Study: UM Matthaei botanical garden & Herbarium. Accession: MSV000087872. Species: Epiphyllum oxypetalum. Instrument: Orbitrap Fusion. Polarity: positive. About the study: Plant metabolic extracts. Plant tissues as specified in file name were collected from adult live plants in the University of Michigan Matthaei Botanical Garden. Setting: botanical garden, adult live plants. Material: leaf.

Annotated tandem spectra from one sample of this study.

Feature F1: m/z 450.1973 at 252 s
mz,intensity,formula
57.0343,16,C3H5O+
69.0342,10,C4H5O+
73.0291,56,C3H5O2+
85.0290,31,C4H5O2+
97.0288,43,C5H5O2+
115.0392,61,C5H7O3+
127.0391,19,C6H7O3+
133.0497,15,C5H9O4+
139.0754,100,C8H11O2+
145.0496,25,C6H9O4+
Annotation?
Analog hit: Gaultherin | COC(=O)c1ccccc1OC1OC(COC2OCC(O)C(O)C2O)C(O)C(O)C1O | [M+NH4]+ | delta -13.9793 | +H2 -O. Formula C19H28O11, [M+NH4]+. Reads as a carbonyl reduced to CH2. Treat the relationship as a lead only.

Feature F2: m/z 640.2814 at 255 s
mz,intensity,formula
71.0498,39,C4H7O+
85.0290,100,C4H5O2+
111.0442,10,C6H7O2+
127.0392,10,C6H7O3+
129.0547,77,C6H9O3+
145.0491,12,C6H9O4+
147.0651,39,C6H11O4+
153.0906,7,C9H13O2+
177.1643,7,C13H21+
255.0868,6,C12H15O6+
Identity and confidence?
Ion C27H46NO16+, likely [M+NH4]+ of C27H42O16; structure open. Class: Organooxygen compounds.

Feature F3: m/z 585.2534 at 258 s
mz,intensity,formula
97.0288,60,C5H5O2+
98.0323,15,
163.0757,22,C10H11O2+
167.0702,100,C9H11O3+
168.0780,36,C9H12O3+•
169.0816,16,
193.0860,34,C11H13O3+
355.1543,17,
387.1802,9,C22H27O6+
405.1884,12,
Best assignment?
Ion C28H41O13+, likely [M+H]+ of C28H40O13; structure open.
Candidates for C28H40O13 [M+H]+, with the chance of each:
COc1cc(CC(CO)C(COC2OC(CO)C(O)C(O)C2O)Cc2cc(OC)c(O)c(OC)c2)cc(OC)c1O 0.44
COc1cc(CC(CO)C(CO)Cc2cc(OC)c(OC3OC(CO)C(O)C(O)C3O)c(OC)c2)cc(OC)c1O 0.05
COCC(Cc1cc(OC)c(O)c(OC)c1)C(COC1OC(CO)C(O)C(O)C1O)Cc1cc(O)c(O)c(OC)c1 0.04
something else 0.47

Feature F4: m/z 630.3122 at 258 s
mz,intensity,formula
71.0497,23,C4H7O+
85.0288,41,C4H5O2+
129.0546,18,C6H9O3+
137.0598,53,C8H9O2+
163.0753,27,C10H11O2+
167.0704,100,C9H11O3+
193.0860,30,C11H13O3+
355.1544,25,
387.1803,23,
405.1913,52,C22H29O7+
Identity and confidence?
Ion C30H48NO13+, likely [M+NH4]+ of C30H44O13; structure open.

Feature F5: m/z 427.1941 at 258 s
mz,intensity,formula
185.0423,5,C6H10NaO5+
247.1306,12,C13H20NaO3+
247.1677,2,
265.1409,72,C13H22NaO4+
383.2040,3,C18H32NaO7+ (CO2 lost)
427.1937,100,C19H32NaO9+ precursor
Best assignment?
Ion C19H32NaO9+, likely [M+Na]+ of C19H32O9; structure open.

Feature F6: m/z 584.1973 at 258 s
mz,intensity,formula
97.0288,100,C5H5O2+
121.0285,5,C7H5O2+
151.0388,3,
167.0703,5,C9H11O3+
168.0781,16,C9H12O3+•
217.0497,13,C12H9O4+
235.0599,7,C12H11O5+
249.1116,3,
253.0704,6,C12H13O6+
422.1922,3,
Identity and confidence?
Ion C26H34NO14+, likely [M+NH4]+ of C26H30O14; structure open.

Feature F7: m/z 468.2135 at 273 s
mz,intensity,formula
109.1015,7,C8H13+
140.0706,10,C7H10NO2+
148.0755,14,C9H10NO+
179.1068,3,
261.1230,5,C14H17N2O3+
287.1389,43,C16H19N2O3+
299.1388,12,C17H19N2O3+
309.1227,6,C18H17N2O3+
327.1337,100,C18H19N2O4+
468.2134,19,C25H30N3O6+ precursor
Which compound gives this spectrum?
Formula only (level 4): C25H29N3O6, [M+H]+.

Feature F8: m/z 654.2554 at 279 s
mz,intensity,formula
121.0649,26,C8H9O+
137.0597,46,C8H9O2+
138.0912,20,C8H12NO+
175.0752,10,C11H11O2+
201.0544,20,C12H9O3+
311.1275,9,C19H19O4+
338.1385,42,C20H20NO4+
355.1178,26,C20H19O6+
474.1910,35,C28H28NO6+
492.2014,100,C28H30NO7+
Best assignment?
Ion C34H40NO12+, likely [M+H]+ of C34H39NO12; structure open.

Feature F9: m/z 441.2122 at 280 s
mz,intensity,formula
81.0339,16,C5H5O+
109.0288,21,C6H5O2+
127.0391,91,C6H7O3+
163.1480,14,C12H19+
175.1481,63,C13H19+
215.1430,28,C15H19O+
243.1380,50,C16H19O2+
261.1484,100,C16H21O3+
279.1590,19,C16H23O4+
441.2124,16,C22H33O9+ precursor
What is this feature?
The ion is C22H33O9+.

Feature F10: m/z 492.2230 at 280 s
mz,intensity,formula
85.0290,4,C4H5O2+
121.0650,20,C8H9O+
137.0597,8,C8H9O2+
152.1070,45,C9H14NO+
314.1591,3,
330.1697,100,C19H24NO4+
What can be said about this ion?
The ion is C25H34NO9+.

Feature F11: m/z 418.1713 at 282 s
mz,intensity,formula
75.0446,3,
85.0290,3,
91.0547,43,C7H7+
97.0287,3,
131.0341,3,
137.0597,13,C8H9O2+
193.0859,100,C11H13O3+
211.0965,22,C11H15O4+
221.0812,2,
Annotation?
Ion C18H28NO10+, likely [M+NH4]+ of C18H24O10; structure open.

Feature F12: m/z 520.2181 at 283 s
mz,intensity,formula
145.0282,2,
151.0751,2,
177.0546,100,C10H9O3+
182.1176,11,C10H16NO2+
358.1646,42,C20H24NO5+
520.2183,3,C26H34NO10+ precursor
Annotation?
Ion C26H34NO10+, likely [M+H]+ of C26H33NO10; structure open.

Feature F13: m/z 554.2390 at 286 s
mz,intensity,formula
121.0647,12,C8H9O+
148.0758,17,C9H10NO+
150.0910,10,C9H12NO+
177.0546,100,C10H9O3+
201.0545,54,C12H9O3+
326.1383,49,C19H20NO4+
328.1549,20,C19H22NO4+
506.2215,12,
536.2263,15,C30H34NO8+ (H2O lost)
554.2361,25,C30H36NO9+ precursor
What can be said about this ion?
The ion is C30H36NO9+.

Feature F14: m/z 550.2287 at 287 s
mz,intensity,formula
145.0284,2,
177.0546,100,C10H9O3+
181.0859,3,
212.1280,22,C11H18NO3+
388.1754,18,C21H26NO6+
What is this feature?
Ion C27H36NO11+, likely [M+H]+ of C27H35NO11; structure open.

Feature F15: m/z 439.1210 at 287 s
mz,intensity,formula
190.0597,7,C9H11NaO3+•
191.0678,19,C9H12NaO3+
227.0525,3,C8H12NaO6+
245.0819,3,C14H13O4+
271.0421,5,C9H12NaO8+
353.1208,9,C15H22NaO8+ (C3H2O3 lost)
377.1208,1,
395.1310,56,C17H24NaO9+ (CO2 lost)
439.1210,100,C18H24NaO11+ precursor
What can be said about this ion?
Ion C18H24NaO11+, likely [M+Na]+ of C18H24O11; structure open.
Candidates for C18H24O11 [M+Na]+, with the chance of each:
COc1cc(C)cc(OC)c1OC1OC(COC(=O)CC(=O)O)C(O)C(O)C1O (in silico) 0.15
COc1cc(CCO)ccc1OC1OC(COC(=O)CC(=O)O)C(O)C(O)C1O (in silico) 0.03
something else 0.82

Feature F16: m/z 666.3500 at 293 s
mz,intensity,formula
86.0970,24,C5H12N+
249.1234,56,C13H17N2O3+
362.2067,61,C19H28N3O4+
372.1912,30,C20H26N3O4+
390.2018,20,C20H28N3O5+
440.1814,18,C23H26N3O6+
475.2913,22,C25H39N4O5+
503.2865,100,C26H39N4O6+
553.2679,42,
666.3486,38,C35H48N5O8+ precursor
Best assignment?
Ion C35H48N5O8+, likely [M+H]+ of C35H47N5O8; structure open.

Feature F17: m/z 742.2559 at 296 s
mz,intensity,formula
97.0288,42,C5H5O2+
149.0236,4,C8H5O3+
167.0338,65,C8H7O4+
207.0652,100,C11H11O4+
247.0962,4,C14H15O4+
257.0810,7,C15H13O4+
275.0902,37,
303.0859,8,C16H15O6+
321.0969,38,C16H17O7+
339.1077,6,C16H19O8+
What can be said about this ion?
Ion C33H44NO18+, likely [M+NH4]+ of C33H40O18; structure open.

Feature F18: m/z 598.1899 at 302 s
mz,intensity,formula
135.8706,3,
199.0371,4,
336.6666,5,
350.1360,34,C19H21NNaO4+
378.1521,10,C17H25NNaO7+
481.4812,3,
512.1878,34,C25H31NNaO9+ (C3H2O3 lost)
544.2297,4,
554.1990,100,C27H33NNaO10+ (CO2 lost)
598.1877,70,C28H33NNaO12+ precursor
Which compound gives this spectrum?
Ion C28H33NNaO12+, likely [M+Na]+ of C28H33NO12; structure open.

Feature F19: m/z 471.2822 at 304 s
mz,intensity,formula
86.0969,100,C5H12N+
116.0706,7,C5H10NO2+
207.0662,3,
223.1330,6,C13H19O3+
225.1232,43,C11H17N2O3+
229.1537,2,
243.1335,22,C11H19N2O4+
328.2228,8,C16H30N3O4+
356.2192,5,C17H30N3O5+
What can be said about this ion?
Ion C22H39N4O7+, likely [M+H]+ of C22H38N4O7; structure open.

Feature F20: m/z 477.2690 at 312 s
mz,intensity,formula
221.1265,1,C10H18N2NaO2+
249.1209,1,C11H18N2NaO3+
251.1370,1,C11H20N2NaO3+
267.1312,6,
334.2098,11,C16H29N3NaO3+
362.2053,2,C17H29N3NaO4+
380.2152,17,C17H31N3NaO5+ (C5H7NO lost)
433.2791,1,C21H38N4NaO4+ (CO2 lost)
459.2575,1,
477.2682,100,C22H38N4NaO6+ precursor
Best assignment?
Ion C22H38N4NaO6+, likely [M+Na]+ of C22H38N4O6; structure open.
